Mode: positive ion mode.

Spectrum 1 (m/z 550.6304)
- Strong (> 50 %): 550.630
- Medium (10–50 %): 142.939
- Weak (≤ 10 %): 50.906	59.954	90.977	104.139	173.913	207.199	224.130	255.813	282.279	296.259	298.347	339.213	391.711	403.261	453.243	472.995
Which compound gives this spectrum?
Unassigned. Eluted at 7.3 min.

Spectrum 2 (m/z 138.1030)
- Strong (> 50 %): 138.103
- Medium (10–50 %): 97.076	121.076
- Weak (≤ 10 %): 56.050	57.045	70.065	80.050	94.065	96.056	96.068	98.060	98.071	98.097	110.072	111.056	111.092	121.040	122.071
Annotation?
The ion is C7H12N3+. (p = 1.00). Eluted at 7.3 min.
Peak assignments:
138.103: precursor
122.071: C6H8N3+ loss of CH4
121.076: C7H9N2+ loss of NH3
111.092: C6H11N2+ loss of HCN
110.072: C5H8N3+ loss of C2H4
98.097: C6H12N+ loss of CN2
98.071: C4H8N3+ loss of C3H4
97.076: C5H9N2+ loss of C2H3N
96.056: C4H6N3+ loss of C3H6
94.065: C6H8N+ loss of CH4N2
80.050: C5H6N+ loss of C2H6N2
70.065: C4H8N+ loss of C3H4N2
57.045: C2H5N2+ loss of C5H7N
56.050: C3H6N+ loss of C4H6N2

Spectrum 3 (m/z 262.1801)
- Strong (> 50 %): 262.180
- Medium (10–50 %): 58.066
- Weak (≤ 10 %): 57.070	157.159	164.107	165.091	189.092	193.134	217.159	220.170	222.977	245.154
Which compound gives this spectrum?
The ion is C16H24NO2+. (p = 1.00). Eluted at 7.3 min.
Peak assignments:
262.180: precursor
245.154: C16H21O2+ loss of NH3
220.170: C14H22NO+ loss of C2H2O
189.092: C12H13O2+ loss of C4H11N
165.091: C10H13O2+ loss of C6H11N
58.066: C3H8N+
57.070: C4H9+

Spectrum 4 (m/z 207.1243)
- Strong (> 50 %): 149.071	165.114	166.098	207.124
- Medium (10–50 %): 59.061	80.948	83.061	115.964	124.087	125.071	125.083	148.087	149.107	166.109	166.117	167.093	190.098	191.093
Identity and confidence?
The ion is C10H15N4O+. (p = 1.00). Eluted at 7.3 min.
Peak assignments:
207.124: precursor
191.093: C9H11N4O+ loss of CH4
190.098: C10H12N3O+ loss of NH3
167.093: C7H11N4O+ loss of C3H4
166.098: C8H12N3O+ loss of C2H3N
165.114: C8H13N4+ loss of C2H2O
149.107: C9H13N2+ loss of CH2N2O
149.071: C8H9N2O+ loss of C2H6N2
148.087: C8H10N3+ loss of C2H5NO
125.083: C5H9N4+ loss of C5H6O
125.071: C6H9N2O+ loss of C4H6N2
124.087: C6H10N3+ loss of C4H5NO
83.061: C4H7N2+
59.061: C2H7N2+

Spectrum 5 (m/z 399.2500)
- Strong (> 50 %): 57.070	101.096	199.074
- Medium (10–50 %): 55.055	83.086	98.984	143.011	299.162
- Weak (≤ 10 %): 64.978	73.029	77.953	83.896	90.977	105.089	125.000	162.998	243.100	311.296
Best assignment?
C18H39O7P, seen as [M+H]+; assigned to Tri(butoxyethyl)phosphate, CCCCOCCOP(=O)(OCCOCCCC)OCCOCCCC. Likely class: Organic phosphoric acids and derivatives. (p = 0.97). Eluted at 7.3 min.
Candidates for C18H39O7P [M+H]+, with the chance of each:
Tri(butoxyethyl)phosphate, CCCCOCCOP(=O)(OCCOCCCC)OCCOCCCC, p=0.97
not listed, p=0.03
Peak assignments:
299.162: C12H28O6P+
243.100: C8H20O6P+
199.074: C6H16O5P+
143.011: C2H8O5P+
125.000: C2H6O4P+
101.096: C6H13O+
98.984: H4O4P+
83.086: C6H11+
73.029: C3H5O2+
57.070: C4H9+
55.055: C4H7+

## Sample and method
Organism: Mus musculus
Instrument: Q Exactive
Time: 10 weeks
Material: blood plasma
Title: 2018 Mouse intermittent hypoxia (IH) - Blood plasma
Keywords: intermittent hypoxia, Blood plasma
Accession: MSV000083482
